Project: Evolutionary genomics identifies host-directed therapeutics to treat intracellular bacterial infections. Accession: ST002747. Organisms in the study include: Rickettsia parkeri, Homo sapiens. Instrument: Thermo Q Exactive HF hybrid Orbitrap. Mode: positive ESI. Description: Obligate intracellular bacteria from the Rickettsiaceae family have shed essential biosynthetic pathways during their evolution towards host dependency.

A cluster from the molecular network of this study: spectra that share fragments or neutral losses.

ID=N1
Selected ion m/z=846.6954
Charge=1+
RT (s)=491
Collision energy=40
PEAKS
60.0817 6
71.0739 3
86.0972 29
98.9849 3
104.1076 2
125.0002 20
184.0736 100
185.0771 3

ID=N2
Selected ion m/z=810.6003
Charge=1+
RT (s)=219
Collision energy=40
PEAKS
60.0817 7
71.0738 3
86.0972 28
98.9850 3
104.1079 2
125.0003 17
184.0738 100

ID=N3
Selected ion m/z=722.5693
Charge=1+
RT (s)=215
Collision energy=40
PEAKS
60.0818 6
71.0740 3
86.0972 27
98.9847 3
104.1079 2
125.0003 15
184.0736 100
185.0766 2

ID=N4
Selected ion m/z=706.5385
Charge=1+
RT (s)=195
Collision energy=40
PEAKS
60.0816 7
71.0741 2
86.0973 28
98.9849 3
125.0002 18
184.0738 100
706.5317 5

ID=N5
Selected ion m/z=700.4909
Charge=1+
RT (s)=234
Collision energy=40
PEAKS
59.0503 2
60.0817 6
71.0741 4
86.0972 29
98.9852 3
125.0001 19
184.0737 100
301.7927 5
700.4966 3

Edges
N1 - N2: 36.0951 (+C2H12)
N1 - N3: 124.1261 (+C9H16)
N1 - N4: 140.1569 (+C10H20)
N1 - N5: 146.2046 (+C10H26)

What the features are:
N1: phosphatidylcholine; PC 40:0; C48H96NO8P; [M+H]+.
N2: [M+H]+ of PC 38:4, C46H84NO8P (rule-based lipid annotation). Sum composition; the individual chains are not resolved.
N3: Level 4: C39H80NO8P | [M+H]+.
N4: Assigned ions: 184.0738 C5H15NO4P+, 125.0002 C2H6O4P+, 86.0973 C5H12N+, 60.0816 C3H10N+. PC 30:0, C38H76NO8P, [M+H]+; phosphatidylcholine by its class-specific fragments. Only the total of carbons and double bonds is known.
N5: phosphatidylcholine; PC 30:3; C38H70NO8P; [M+H]+. Sum composition; the individual chains are not resolved.
